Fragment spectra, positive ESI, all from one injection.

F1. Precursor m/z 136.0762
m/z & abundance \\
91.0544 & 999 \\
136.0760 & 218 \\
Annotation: The ion is C8H10NO+. Likely class: Benzene and substituted derivatives. Elutes at 1.3 min.
Fragment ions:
136.0760 C8H10NO+ precursor
91.0544 C7H7+ (loss of CH3NO)

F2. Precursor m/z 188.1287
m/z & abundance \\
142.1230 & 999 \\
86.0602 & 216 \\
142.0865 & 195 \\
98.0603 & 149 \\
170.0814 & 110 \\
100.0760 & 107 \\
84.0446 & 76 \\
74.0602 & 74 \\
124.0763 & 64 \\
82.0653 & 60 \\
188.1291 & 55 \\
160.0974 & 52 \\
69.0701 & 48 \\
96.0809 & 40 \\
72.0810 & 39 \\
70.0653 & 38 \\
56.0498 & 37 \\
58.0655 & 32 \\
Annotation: Ion C9H18NO3+, likely [M+H]+ of C9H17NO3; structure open. Likely class: Carboxylic acids and derivatives. Elutes at 1.3 min.
Structure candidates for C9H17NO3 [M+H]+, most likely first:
0.20 4-methyl-2-(2-oxopropylamino)pentanoic acid, CC(=O)CNC(CC(C)C)C(=O)O
0.05 3-methyl-2-(2-oxopropylamino)pentanoic acid, CCC(C)C(NCC(C)=O)C(=O)O
0.75 not listed
Fragment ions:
188.1291 C9H18NO3+ precursor
160.0974 C7H14NO3+ (loss of C2H4)
142.1230 C8H16NO+ (loss of CH2O2)
142.0865 C7H12NO2+ (loss of C2H6O)
124.0763 C7H10NO+ (loss of C2H8O2)
100.0760 C5H10NO+ (loss of C4H8O2)
98.0603 C5H8NO+ (loss of C4H10O2)
96.0809 C6H10N+ (loss of C3H8O3)
86.0602 C4H8NO+
84.0446 C4H6NO+
82.0653 C5H8N+
74.0602 C3H8NO+
69.0701 C5H9+

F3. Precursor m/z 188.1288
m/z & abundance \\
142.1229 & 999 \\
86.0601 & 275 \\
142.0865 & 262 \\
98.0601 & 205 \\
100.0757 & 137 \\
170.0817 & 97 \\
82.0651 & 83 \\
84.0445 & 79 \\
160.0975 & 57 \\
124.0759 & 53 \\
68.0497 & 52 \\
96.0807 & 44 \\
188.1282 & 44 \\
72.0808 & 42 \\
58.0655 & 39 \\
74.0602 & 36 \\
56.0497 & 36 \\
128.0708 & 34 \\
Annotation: Ion C9H18NO3+, likely [M+H]+ of C9H17NO3; structure open. Likely class: Carboxylic acids and derivatives. Elutes at 1.4 min.
Structure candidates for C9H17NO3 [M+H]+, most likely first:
0.20 4-methyl-2-(2-oxopropylamino)pentanoic acid, CC(=O)CNC(CC(C)C)C(=O)O
0.05 3-methyl-2-(2-oxopropylamino)pentanoic acid, CCC(C)C(NCC(C)=O)C(=O)O
0.75 not listed
Fragment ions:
188.1282 C9H18NO3+ precursor
160.0975 C7H14NO3+ (loss of C2H4)
142.1229 C8H16NO+ (loss of CH2O2)
142.0865 C7H12NO2+ (loss of C2H6O)
124.0759 C7H10NO+ (loss of C2H8O2)
100.0757 C5H10NO+ (loss of C4H8O2)
98.0601 C5H8NO+ (loss of C4H10O2)
96.0807 C6H10N+ (loss of C3H8O3)
86.0601 C4H8NO+
84.0445 C4H6NO+
82.0651 C5H8N+
72.0808 C4H10N+
68.0497 C4H6N+

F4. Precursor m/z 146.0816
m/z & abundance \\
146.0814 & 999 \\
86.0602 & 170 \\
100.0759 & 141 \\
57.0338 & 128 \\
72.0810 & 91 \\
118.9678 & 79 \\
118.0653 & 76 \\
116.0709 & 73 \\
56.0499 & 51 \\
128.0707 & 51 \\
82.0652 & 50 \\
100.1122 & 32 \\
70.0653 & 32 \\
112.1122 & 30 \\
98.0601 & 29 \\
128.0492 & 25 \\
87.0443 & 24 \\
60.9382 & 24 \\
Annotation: Ion C6H12NO3+, likely [M+H]+ of C6H11NO3; structure open. Elutes at 1.3 min.
Fragment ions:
146.0814 C6H12NO3+ precursor
128.0707 C6H10NO2+ (loss of H2O)
116.0709 C5H10NO2+ (loss of CH2O)
100.0759 C5H10NO+ (loss of CH2O2)
98.0601 C5H8NO+ (loss of CH4O2)
87.0443 C4H7O2+ (loss of C2H5NO)
86.0602 C4H8NO+ (loss of C2H4O2)
82.0652 C5H8N+ (loss of CH2O2 + H2O)
72.0810 C4H10N+ (loss of C2H2O3)
70.0653 C4H8N+ (loss of C2H4O3)
57.0338 C3H5O+ (loss of C3H7NO2)
56.0499 C3H6N+ (loss of C3H6O3)

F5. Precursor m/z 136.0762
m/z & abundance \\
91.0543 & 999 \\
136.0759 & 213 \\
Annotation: The ion is C8H10NO+. Elutes at 1.3 min.
Fragment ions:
136.0759 C8H10NO+ precursor
91.0543 C7H7+ (loss of CH3NO)

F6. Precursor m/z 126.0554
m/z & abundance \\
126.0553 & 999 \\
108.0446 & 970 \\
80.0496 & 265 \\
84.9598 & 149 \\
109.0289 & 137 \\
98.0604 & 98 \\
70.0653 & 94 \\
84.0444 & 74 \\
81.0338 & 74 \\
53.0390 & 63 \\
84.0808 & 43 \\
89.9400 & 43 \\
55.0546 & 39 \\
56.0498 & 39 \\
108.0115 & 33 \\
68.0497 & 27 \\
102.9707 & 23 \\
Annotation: The ion is C6H8NO2+. Elutes at 1.4 min.
Fragment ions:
126.0553 C6H8NO2+ precursor
109.0289 C6H5O2+ (loss of NH3)
108.0446 C6H6NO+ (loss of H2O)
98.0604 C5H8NO+ (loss of CO)
84.0444 C4H6NO+ (loss of C2H2O)
81.0338 C5H5O+ (loss of CH3NO)
80.0496 C5H6N+ (loss of CH2O2)
70.0653 C4H8N+ (loss of C2O2)
56.0498 C3H6N+ (loss of C3H2O2)
55.0546 C4H7+ (loss of C2HNO2)
53.0390 C4H5+ (loss of C2H3NO2)

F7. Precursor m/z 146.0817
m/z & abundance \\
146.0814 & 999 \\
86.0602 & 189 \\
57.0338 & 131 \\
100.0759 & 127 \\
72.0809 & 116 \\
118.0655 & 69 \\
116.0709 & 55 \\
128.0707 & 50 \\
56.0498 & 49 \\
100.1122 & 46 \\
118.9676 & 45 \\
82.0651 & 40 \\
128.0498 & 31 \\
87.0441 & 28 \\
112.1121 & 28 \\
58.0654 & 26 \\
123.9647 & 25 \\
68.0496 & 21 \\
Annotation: Ion C6H12NO3+, likely [M+H]+ of C6H11NO3; structure open. Elutes at 1.3 min.
Fragment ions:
146.0814 C6H12NO3+ precursor
128.0707 C6H10NO2+ (loss of H2O)
116.0709 C5H10NO2+ (loss of CH2O)
100.0759 C5H10NO+ (loss of CH2O2)
87.0441 C4H7O2+ (loss of C2H5NO)
86.0602 C4H8NO+ (loss of C2H4O2)
82.0651 C5H8N+ (loss of CH2O2 + H2O)
72.0809 C4H10N+ (loss of C2H2O3)
68.0496 C4H6N+ (loss of C2H6O3)
58.0654 C3H8N+ (loss of C3H4O3)
57.0338 C3H5O+ (loss of C3H7NO2)
56.0498 C3H6N+ (loss of C3H6O3)

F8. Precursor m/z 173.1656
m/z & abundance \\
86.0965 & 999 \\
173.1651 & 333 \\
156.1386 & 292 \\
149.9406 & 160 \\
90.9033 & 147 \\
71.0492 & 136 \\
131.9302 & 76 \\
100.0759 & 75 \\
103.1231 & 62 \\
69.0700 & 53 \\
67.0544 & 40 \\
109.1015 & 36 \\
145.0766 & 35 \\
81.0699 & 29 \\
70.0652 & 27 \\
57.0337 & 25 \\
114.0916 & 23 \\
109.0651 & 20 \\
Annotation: Ion C9H21N2O+, likely [M+H]+ of C9H20N2O; structure open. Likely class: Carboximidic acids and derivatives. Elutes at 1.4 min.
Fragment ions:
173.1651 C9H21N2O+ precursor
156.1386 C9H18NO+ (loss of NH3)
103.1231 C5H15N2+ (loss of C4H6O)
100.0759 C5H10NO+ (loss of C4H11N)
86.0965 C5H12N+ (loss of C4H9NO)
71.0492 C4H7O+
69.0700 C5H9+
67.0544 C5H7+

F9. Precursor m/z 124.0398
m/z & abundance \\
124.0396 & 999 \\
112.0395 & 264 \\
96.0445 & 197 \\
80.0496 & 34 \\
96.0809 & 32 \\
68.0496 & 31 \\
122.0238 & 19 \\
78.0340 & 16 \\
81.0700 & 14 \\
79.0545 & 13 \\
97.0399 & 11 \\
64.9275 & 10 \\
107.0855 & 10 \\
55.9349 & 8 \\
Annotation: The ion is C6H6NO2+. Elutes at 1.2 min.
Fragment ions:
124.0396 C6H6NO2+ precursor
96.0445 C5H6NO+ (loss of CO)
80.0496 C5H6N+ (loss of CO2)
78.0340 C5H4N+ (loss of CH2O2)
68.0496 C4H6N+ (loss of C2O2)

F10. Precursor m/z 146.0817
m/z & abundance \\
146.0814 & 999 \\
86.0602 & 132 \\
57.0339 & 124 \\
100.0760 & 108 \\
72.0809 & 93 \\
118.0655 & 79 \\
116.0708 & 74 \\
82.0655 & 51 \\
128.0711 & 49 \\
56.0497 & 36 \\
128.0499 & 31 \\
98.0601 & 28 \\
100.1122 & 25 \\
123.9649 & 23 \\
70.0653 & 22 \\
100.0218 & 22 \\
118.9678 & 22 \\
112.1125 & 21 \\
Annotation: Ion C6H12NO3+, likely [M+H]+ of C6H11NO3; structure open. Elutes at 1.4 min.
Fragment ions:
146.0814 C6H12NO3+ precursor
128.0711 C6H10NO2+ (loss of H2O)
116.0708 C5H10NO2+ (loss of CH2O)
100.0760 C5H10NO+ (loss of CH2O2)
98.0601 C5H8NO+ (loss of CH4O2)
86.0602 C4H8NO+ (loss of C2H4O2)
82.0655 C5H8N+ (loss of CH2O2 + H2O)
72.0809 C4H10N+ (loss of C2H2O3)
70.0653 C4H8N+ (loss of C2H4O3)
57.0339 C3H5O+ (loss of C3H7NO2)
56.0497 C3H6N+ (loss of C3H6O3)

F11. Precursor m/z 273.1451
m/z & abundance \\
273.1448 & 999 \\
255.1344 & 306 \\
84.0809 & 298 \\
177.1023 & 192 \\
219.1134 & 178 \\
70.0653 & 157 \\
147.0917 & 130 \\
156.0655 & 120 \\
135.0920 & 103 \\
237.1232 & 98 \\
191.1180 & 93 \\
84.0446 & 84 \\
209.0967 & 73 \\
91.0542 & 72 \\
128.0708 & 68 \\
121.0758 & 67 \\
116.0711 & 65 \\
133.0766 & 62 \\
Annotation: Ion C12H21N2O5+, likely [M+H]+ of C12H20N2O5; structure open. Likely class: Diazines. Elutes at 1.3 min.
Structure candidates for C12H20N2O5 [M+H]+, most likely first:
0.26 4-[5-(3,4-dihydroxybutyl)pyrazin-2-yl]butane-1,2,3-triol, OCC(O)CCc1cnc(CC(O)C(O)CO)cn1
0.74 not listed
Fragment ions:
273.1448 C12H21N2O5+ precursor
255.1344 C12H19N2O4+ (loss of H2O)
237.1232 C12H17N2O3+ (loss of 2 H2O)
219.1134 C12H15N2O2+ (loss of 3 H2O)
191.1180 C11H15N2O+ (loss of CH6O4)
177.1023 C10H13N2O+ (loss of C2H8O4)
156.0655 C7H10NO3+
147.0917 C9H11N2+
135.0920 C8H11N2+
133.0766 C8H9N2+
128.0708 C6H10NO2+
121.0758 C7H9N2+
116.0711 C5H10NO2+
91.0542 C7H7+
84.0809 C5H10N+
84.0446 C4H6NO+
70.0653 C4H8N+

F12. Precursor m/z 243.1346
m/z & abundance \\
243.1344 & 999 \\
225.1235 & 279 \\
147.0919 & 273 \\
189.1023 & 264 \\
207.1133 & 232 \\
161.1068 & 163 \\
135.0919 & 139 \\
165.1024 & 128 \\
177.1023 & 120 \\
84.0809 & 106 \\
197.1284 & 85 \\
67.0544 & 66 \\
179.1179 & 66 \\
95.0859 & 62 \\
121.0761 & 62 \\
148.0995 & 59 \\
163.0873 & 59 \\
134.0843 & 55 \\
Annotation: Ion C11H19N2O4+, likely [M+H]+ of C11H18N2O4; structure open. Likely class: Diazines. Elutes at 1.4 min.
Fragment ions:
243.1344 C11H19N2O4+ precursor
225.1235 C11H17N2O3+ (loss of H2O)
207.1133 C11H15N2O2+ (loss of 2 H2O)
197.1284 C10H17N2O2+ (loss of CH2O2)
189.1023 C11H13N2O+ (loss of 3 H2O)
179.1179 C10H15N2O+ (loss of CH2O2 + H2O)
177.1023 C10H13N2O+ (loss of CH6O3)
165.1024 C9H13N2O+ (loss of C2H6O3)
163.0873 C9H11N2O+ (loss of C2H8O3)
161.1068 C10H13N2+ (loss of CH6O4)
148.0995 C9H12N2+•
147.0919 C9H11N2+ (loss of C2H8O4)
135.0919 C8H11N2+
134.0843 C8H10N2+•
121.0761 C7H9N2+
95.0859 C7H11+
84.0809 C5H10N+
67.0544 C5H7+

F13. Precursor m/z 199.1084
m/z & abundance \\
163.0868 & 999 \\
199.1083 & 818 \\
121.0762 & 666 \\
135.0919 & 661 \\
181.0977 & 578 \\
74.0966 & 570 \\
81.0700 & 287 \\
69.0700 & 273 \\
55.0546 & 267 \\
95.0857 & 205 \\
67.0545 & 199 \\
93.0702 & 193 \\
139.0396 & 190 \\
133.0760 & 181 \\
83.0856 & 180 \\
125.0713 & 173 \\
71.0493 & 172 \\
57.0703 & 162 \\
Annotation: Ion C9H15N2O3+, likely [M+H]+ of C9H14N2O3; structure open. Elutes at 1.4 min.
Structure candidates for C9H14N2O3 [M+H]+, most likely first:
0.28 2-Methyl-3-(2',3',4'-trihydroxybutyl)pyrazine, Cc1nccnc1CC(O)C(O)CO
0.12 4-(6-methylpyrazin-2-yl)butane-1,2,3-triol, Cc1cncc(CC(O)C(O)CO)n1
0.60 not listed
Fragment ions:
199.1083 C9H15N2O3+ precursor
181.0977 C9H13N2O2+ (loss of H2O)
163.0868 C9H11N2O+ (loss of 2 H2O)
139.0396 C7H7O3+ (loss of C2H8N2)
135.0919 C8H11N2+ (loss of CH2O2 + H2O)
133.0760 C8H9N2+ (loss of CH6O3)
125.0713 C6H9N2O+ (loss of C3H6O2)
121.0762 C7H9N2+ (loss of C2H6O3)
95.0857 C7H11+
93.0702 C7H9+
83.0856 C6H11+
81.0700 C6H9+
74.0966 C4H12N+
71.0493 C4H7O+
69.0700 C5H9+
67.0545 C5H7+
57.0703 C4H9+
55.0546 C4H7+

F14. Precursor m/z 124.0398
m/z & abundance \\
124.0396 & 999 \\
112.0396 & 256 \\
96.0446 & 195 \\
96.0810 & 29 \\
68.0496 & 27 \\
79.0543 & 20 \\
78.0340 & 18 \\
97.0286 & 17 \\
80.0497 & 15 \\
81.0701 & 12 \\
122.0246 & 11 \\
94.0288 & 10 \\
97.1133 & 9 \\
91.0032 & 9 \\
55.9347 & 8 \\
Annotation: The ion is C6H6NO2+. Elutes at 1.3 min.
Fragment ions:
124.0396 C6H6NO2+ precursor
97.0286 C5H5O2+ (loss of HCN)
96.0446 C5H6NO+ (loss of CO)
80.0497 C5H6N+ (loss of CO2)
78.0340 C5H4N+ (loss of CH2O2)
68.0496 C4H6N+ (loss of C2O2)

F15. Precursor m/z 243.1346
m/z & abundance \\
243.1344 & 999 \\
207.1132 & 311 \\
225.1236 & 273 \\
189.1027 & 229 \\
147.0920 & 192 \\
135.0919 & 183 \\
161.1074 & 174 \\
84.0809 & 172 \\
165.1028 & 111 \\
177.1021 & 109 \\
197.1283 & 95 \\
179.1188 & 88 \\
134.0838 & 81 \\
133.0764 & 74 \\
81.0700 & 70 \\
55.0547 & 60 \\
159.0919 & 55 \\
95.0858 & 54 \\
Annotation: Ion C11H19N2O4+, likely [M+H]+ of C11H18N2O4; structure open. Elutes at 1.4 min.
Fragment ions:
243.1344 C11H19N2O4+ precursor
225.1236 C11H17N2O3+ (loss of H2O)
207.1132 C11H15N2O2+ (loss of 2 H2O)
197.1283 C10H17N2O2+ (loss of CH2O2)
189.1027 C11H13N2O+ (loss of 3 H2O)
179.1188 C10H15N2O+ (loss of CH2O2 + H2O)
177.1021 C10H13N2O+ (loss of CH6O3)
165.1028 C9H13N2O+ (loss of C2H6O3)
161.1074 C10H13N2+ (loss of CH6O4)
159.0919 C10H11N2+ (loss of CH8O4)
147.0920 C9H11N2+ (loss of C2H8O4)
135.0919 C8H11N2+
134.0838 C8H10N2+•
133.0764 C8H9N2+
95.0858 C7H11+
84.0809 C5H10N+
81.0700 C6H9+
55.0547 C4H7+

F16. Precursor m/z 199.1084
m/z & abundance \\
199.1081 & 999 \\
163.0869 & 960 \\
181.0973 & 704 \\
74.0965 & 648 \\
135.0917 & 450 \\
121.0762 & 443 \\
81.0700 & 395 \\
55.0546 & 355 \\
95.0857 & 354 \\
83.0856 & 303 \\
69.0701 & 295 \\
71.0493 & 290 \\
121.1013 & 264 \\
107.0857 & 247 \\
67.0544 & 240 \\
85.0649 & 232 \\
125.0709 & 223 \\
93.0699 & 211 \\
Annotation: Ion C9H15N2O3+, likely [M+H]+ of C9H14N2O3; structure open. Elutes at 1.2 min.
Structure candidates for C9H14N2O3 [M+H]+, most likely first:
0.42 2-Methyl-3-(2',3',4'-trihydroxybutyl)pyrazine, Cc1nccnc1CC(O)C(O)CO
0.05 1-(6-methylpyrazin-2-yl)butane-1,2,4-triol, Cc1cncc(C(O)C(O)CCO)n1
0.53 not listed
Fragment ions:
199.1081 C9H15N2O3+ precursor
181.0973 C9H13N2O2+ (loss of H2O)
163.0869 C9H11N2O+ (loss of 2 H2O)
135.0917 C8H11N2+ (loss of CH2O2 + H2O)
125.0709 C6H9N2O+ (loss of C3H6O2)
121.0762 C7H9N2+ (loss of C2H6O3)
107.0857 C8H11+ (loss of CH4N2O3)
95.0857 C7H11+
93.0699 C7H9+
85.0649 C5H9O+
83.0856 C6H11+
81.0700 C6H9+
74.0965 C4H12N+
71.0493 C4H7O+
69.0701 C5H9+
67.0544 C5H7+
55.0546 C4H7+

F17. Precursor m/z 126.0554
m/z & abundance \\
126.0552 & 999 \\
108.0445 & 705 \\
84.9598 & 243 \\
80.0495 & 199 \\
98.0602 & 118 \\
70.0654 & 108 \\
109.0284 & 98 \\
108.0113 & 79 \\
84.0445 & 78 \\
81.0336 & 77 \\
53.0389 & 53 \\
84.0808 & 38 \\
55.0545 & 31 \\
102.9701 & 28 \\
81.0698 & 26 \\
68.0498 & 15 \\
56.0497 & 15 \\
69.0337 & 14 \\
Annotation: Ion C6H8NO2+, likely [M+H]+ of C6H7NO2; structure open. Elutes at 1.3 min.
Structure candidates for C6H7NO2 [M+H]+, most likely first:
0.07 4-Aminocatechol, Nc1ccc(O)c(O)c1
0.03 3-aminobenzene-1,2-diol, Nc1cccc(O)c1O
0.03 4-aminobenzene-1,3-diol, Nc1ccc(O)cc1O
0.87 not listed
Fragment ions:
126.0552 C6H8NO2+ precursor
109.0284 C6H5O2+ (loss of NH3)
108.0445 C6H6NO+ (loss of H2O)
98.0602 C5H8NO+ (loss of CO)
84.0445 C4H6NO+ (loss of C2H2O)
81.0336 C5H5O+ (loss of CH3NO)
80.0495 C5H6N+ (loss of CH2O2)
70.0654 C4H8N+ (loss of C2O2)
55.0545 C4H7+ (loss of C2HNO2)
53.0389 C4H5+ (loss of C2H3NO2)

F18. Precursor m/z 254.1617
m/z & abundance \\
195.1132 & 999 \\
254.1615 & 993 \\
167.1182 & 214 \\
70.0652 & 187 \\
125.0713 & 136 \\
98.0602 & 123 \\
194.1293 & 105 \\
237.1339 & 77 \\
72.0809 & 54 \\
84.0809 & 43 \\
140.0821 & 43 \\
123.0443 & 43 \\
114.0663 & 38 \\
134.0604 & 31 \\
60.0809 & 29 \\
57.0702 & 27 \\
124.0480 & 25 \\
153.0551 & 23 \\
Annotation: The ion is C11H20N5O2+. Likely class: Carboxylic acids and derivatives. Elutes at 1.3 min.
Fragment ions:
254.1615 C11H20N5O2+ precursor
237.1339 C11H17N4O2+ (loss of NH3)
195.1132 C10H15N2O2+ (loss of CH5N3)
194.1293 C10H16N3O+ (loss of CH4N2O)
167.1182 C9H15N2O+ (loss of C2H5N3O)
140.0821 C6H10N3O+
125.0713 C6H9N2O+
123.0443 C7H7O2+
98.0602 C5H8NO+
84.0809 C5H10N+
72.0809 C4H10N+
70.0652 C4H8N+

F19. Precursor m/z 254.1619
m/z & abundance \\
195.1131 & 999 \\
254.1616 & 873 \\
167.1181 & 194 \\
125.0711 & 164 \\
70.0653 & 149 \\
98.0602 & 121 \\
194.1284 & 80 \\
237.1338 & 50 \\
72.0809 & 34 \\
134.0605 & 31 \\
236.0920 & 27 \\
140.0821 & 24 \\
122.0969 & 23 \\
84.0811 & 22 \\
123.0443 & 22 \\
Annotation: The ion is C11H20N5O2+. Likely class: Carboxylic acids and derivatives. Elutes at 1.3 min.
Fragment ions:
254.1616 C11H20N5O2+ precursor
195.1131 C10H15N2O2+ (loss of CH5N3)
194.1284 C10H16N3O+ (loss of CH4N2O)
167.1181 C9H15N2O+ (loss of C2H5N3O)
125.0711 C6H9N2O+
98.0602 C5H8NO+
70.0653 C4H8N+

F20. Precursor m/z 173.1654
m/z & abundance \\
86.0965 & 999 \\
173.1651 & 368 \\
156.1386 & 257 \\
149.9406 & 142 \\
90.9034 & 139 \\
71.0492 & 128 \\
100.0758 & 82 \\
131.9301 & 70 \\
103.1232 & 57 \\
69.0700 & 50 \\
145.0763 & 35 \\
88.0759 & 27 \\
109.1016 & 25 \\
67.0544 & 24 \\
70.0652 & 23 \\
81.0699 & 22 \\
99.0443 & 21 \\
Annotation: Ion C9H21N2O+, likely [M+H]+ of C9H20N2O; structure open. Likely class: Carboximidic acids and derivatives. Elutes at 1.3 min.
Fragment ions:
173.1651 C9H21N2O+ precursor
156.1386 C9H18NO+ (loss of NH3)
103.1232 C5H15N2+ (loss of C4H6O)
100.0758 C5H10NO+ (loss of C4H11N)
86.0965 C5H12N+ (loss of C4H9NO)
71.0492 C4H7O+
69.0700 C5H9+

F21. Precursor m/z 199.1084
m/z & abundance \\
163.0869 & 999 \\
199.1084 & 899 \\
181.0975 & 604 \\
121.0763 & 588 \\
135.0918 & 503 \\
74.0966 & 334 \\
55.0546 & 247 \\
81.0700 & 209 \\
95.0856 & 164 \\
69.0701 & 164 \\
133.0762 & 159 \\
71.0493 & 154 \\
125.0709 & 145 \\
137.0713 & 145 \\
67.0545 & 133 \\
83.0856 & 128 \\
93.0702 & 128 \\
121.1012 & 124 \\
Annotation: Ion C9H15N2O3+, likely [M+H]+ of C9H14N2O3; structure open. Elutes at 1.3 min.
Structure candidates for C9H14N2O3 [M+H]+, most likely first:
0.28 2-Methyl-3-(2',3',4'-trihydroxybutyl)pyrazine, Cc1nccnc1CC(O)C(O)CO
0.12 4-(6-methylpyrazin-2-yl)butane-1,2,3-triol, Cc1cncc(CC(O)C(O)CO)n1
0.60 not listed
Fragment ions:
199.1084 C9H15N2O3+ precursor
181.0975 C9H13N2O2+ (loss of H2O)
163.0869 C9H11N2O+ (loss of 2 H2O)
137.0713 C7H9N2O+ (loss of C2H6O2)
135.0918 C8H11N2+ (loss of CH2O2 + H2O)
133.0762 C8H9N2+ (loss of CH6O3)
125.0709 C6H9N2O+ (loss of C3H6O2)
121.0763 C7H9N2+ (loss of C2H6O3)
95.0856 C7H11+
93.0702 C7H9+
83.0856 C6H11+
81.0700 C6H9+
74.0966 C4H12N+
71.0493 C4H7O+
69.0701 C5H9+
67.0545 C5H7+
55.0546 C4H7+

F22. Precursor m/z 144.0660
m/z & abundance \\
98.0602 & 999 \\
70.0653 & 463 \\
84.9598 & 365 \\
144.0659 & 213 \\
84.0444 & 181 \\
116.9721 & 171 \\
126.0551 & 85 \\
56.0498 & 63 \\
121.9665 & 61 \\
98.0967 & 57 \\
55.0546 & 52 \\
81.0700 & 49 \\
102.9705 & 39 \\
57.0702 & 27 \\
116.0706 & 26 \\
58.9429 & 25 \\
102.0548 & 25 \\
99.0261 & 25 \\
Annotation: The ion is C6H10NO3+. Elutes at 1.4 min.
Fragment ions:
144.0659 C6H10NO3+ precursor
126.0551 C6H8NO2+ (loss of H2O)
98.0602 C5H8NO+ (loss of CH2O2)
84.0444 C4H6NO+ (loss of C2H4O2)
70.0653 C4H8N+ (loss of C2H2O3)
56.0498 C3H6N+ (loss of C3H4O3)
55.0546 C4H7+ (loss of C2H3NO3)

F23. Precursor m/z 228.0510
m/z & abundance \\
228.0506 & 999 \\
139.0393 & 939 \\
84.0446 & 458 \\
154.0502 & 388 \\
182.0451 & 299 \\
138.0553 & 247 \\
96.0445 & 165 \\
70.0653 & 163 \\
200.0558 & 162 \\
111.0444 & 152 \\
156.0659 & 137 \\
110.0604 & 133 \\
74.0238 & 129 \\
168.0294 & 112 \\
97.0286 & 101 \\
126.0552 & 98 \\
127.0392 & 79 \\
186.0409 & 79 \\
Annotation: Best ion formula, uncertain: C9H10NO6+. Elutes at 1.4 min.
Fragment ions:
228.0506 C9H10NO6+ precursor
200.0558 C8H10NO5+ (loss of CO)
186.0409 C7H8NO5+ (loss of C2H2O)
182.0451 C8H8NO4+ (loss of CH2O2)
168.0294 C7H6NO4+ (loss of C2H4O2)
156.0659 C7H10NO3+ (loss of C2O3)
154.0502 C7H8NO3+ (loss of C2H2O3)
139.0393 C7H7O3+ (loss of C2H3NO3)
138.0553 C7H8NO2+ (loss of C2H2O4)
127.0392 C6H7O3+
126.0552 C6H8NO2+
111.0444 C6H7O2+
110.0604 C6H8NO+
97.0286 C5H5O2+
96.0445 C5H6NO+
84.0446 C4H6NO+
74.0238 C2H4NO2+

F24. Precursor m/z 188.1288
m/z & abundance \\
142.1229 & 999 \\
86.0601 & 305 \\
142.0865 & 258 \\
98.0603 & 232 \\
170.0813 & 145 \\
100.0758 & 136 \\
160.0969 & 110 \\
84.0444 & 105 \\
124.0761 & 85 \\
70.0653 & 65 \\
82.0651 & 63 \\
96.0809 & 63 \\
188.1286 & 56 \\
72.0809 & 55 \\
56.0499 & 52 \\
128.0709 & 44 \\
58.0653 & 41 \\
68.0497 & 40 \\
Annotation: Ion C9H18NO3+, likely [M+H]+ of C9H17NO3; structure open. Likely class: Carboxylic acids and derivatives. Elutes at 1.4 min.
Structure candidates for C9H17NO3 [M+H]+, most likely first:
0.20 4-methyl-2-(2-oxopropylamino)pentanoic acid, CC(=O)CNC(CC(C)C)C(=O)O
0.05 3-methyl-2-(2-oxopropylamino)pentanoic acid, CCC(C)C(NCC(C)=O)C(=O)O
0.75 not listed
Fragment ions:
188.1286 C9H18NO3+ precursor
160.0969 C7H14NO3+ (loss of C2H4)
142.1229 C8H16NO+ (loss of CH2O2)
142.0865 C7H12NO2+ (loss of C2H6O)
128.0709 C6H10NO2+ (loss of C3H8O)
124.0761 C7H10NO+ (loss of C2H8O2)
100.0758 C5H10NO+ (loss of C4H8O2)
98.0603 C5H8NO+ (loss of C4H10O2)
96.0809 C6H10N+ (loss of C3H8O3)
86.0601 C4H8NO+
84.0444 C4H6NO+
82.0651 C5H8N+
72.0809 C4H10N+
70.0653 C4H8N+
68.0497 C4H6N+
58.0653 C3H8N+
56.0499 C3H6N+

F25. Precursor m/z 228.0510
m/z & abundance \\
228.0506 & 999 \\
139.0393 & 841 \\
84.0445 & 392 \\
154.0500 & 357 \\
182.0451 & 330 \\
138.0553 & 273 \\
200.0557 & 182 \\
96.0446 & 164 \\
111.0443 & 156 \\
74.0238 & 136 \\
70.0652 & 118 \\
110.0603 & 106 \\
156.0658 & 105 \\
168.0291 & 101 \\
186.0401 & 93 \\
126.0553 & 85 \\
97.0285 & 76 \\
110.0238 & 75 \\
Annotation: The ion is C9H10NO6+. Elutes at 1.3 min.
Fragment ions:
228.0506 C9H10NO6+ precursor
200.0557 C8H10NO5+ (loss of CO)
186.0401 C7H8NO5+ (loss of C2H2O)
182.0451 C8H8NO4+ (loss of CH2O2)
168.0291 C7H6NO4+ (loss of C2H4O2)
156.0658 C7H10NO3+ (loss of C2O3)
154.0500 C7H8NO3+ (loss of C2H2O3)
139.0393 C7H7O3+ (loss of C2H3NO3)
138.0553 C7H8NO2+ (loss of C2H2O4)
126.0553 C6H8NO2+
111.0443 C6H7O2+
110.0603 C6H8NO+
110.0238 C5H4NO2+
97.0285 C5H5O2+
96.0446 C5H6NO+
84.0445 C4H6NO+
74.0238 C2H4NO2+

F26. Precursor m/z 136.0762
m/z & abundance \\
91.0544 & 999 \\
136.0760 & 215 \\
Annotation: The ion is C8H10NO+. Likely class: Benzene and substituted derivatives. Elutes at 1.4 min.
Fragment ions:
136.0760 C8H10NO+ precursor
91.0544 C7H7+ (loss of CH3NO)

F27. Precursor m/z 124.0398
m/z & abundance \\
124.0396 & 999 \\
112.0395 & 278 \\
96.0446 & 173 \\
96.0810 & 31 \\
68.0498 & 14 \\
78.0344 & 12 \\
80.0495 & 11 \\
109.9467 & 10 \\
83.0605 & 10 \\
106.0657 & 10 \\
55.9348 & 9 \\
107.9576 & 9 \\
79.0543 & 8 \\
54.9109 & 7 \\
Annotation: The ion is C6H6NO2+. Elutes at 1.4 min.
Fragment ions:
124.0396 C6H6NO2+ precursor
96.0446 C5H6NO+ (loss of CO)
78.0344 C5H4N+ (loss of CH2O2)
68.0498 C4H6N+ (loss of C2O2)

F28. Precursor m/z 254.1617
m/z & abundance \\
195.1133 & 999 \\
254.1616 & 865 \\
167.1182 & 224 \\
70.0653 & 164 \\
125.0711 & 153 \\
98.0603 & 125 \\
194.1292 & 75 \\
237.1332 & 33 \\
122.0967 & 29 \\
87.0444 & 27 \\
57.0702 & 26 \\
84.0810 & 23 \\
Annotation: The ion is C11H20N5O2+. Likely class: Carboxylic acids and derivatives. Elutes at 1.4 min.
Fragment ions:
254.1616 C11H20N5O2+ precursor
195.1133 C10H15N2O2+ (loss of CH5N3)
194.1292 C10H16N3O+ (loss of CH4N2O)
167.1182 C9H15N2O+ (loss of C2H5N3O)
125.0711 C6H9N2O+
98.0603 C5H8NO+
70.0653 C4H8N+

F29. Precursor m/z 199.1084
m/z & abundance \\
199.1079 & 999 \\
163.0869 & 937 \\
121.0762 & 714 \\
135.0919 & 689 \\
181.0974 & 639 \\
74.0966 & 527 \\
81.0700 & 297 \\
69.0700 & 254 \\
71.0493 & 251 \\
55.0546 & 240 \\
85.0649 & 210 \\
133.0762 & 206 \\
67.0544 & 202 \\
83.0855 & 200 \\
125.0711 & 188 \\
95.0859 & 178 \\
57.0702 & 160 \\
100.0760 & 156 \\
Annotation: Ion C9H15N2O3+, likely [M+H]+ of C9H14N2O3; structure open. Elutes at 1.4 min.
Structure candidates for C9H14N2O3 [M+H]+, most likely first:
0.28 2-Methyl-3-(2',3',4'-trihydroxybutyl)pyrazine, Cc1nccnc1CC(O)C(O)CO
0.12 4-(6-methylpyrazin-2-yl)butane-1,2,3-triol, Cc1cncc(CC(O)C(O)CO)n1
0.60 not listed
Fragment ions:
199.1079 C9H15N2O3+ precursor
181.0974 C9H13N2O2+ (loss of H2O)
163.0869 C9H11N2O+ (loss of 2 H2O)
135.0919 C8H11N2+ (loss of CH2O2 + H2O)
133.0762 C8H9N2+ (loss of CH6O3)
125.0711 C6H9N2O+ (loss of C3H6O2)
121.0762 C7H9N2+ (loss of C2H6O3)
100.0760 C5H10NO+ (loss of C4H5NO2)
95.0859 C7H11+
85.0649 C5H9O+
83.0855 C6H11+
81.0700 C6H9+
74.0966 C4H12N+
71.0493 C4H7O+
69.0700 C5H9+
67.0544 C5H7+
57.0702 C4H9+
55.0546 C4H7+

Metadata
Species: Mus musculus
Mass spectrometer: Q Exactive
Method: Q Exactive
Material: feces
Strain: C57BL/6J
Dataset: Hyperglycemic Gut Antibiotic Resilience
MassIVE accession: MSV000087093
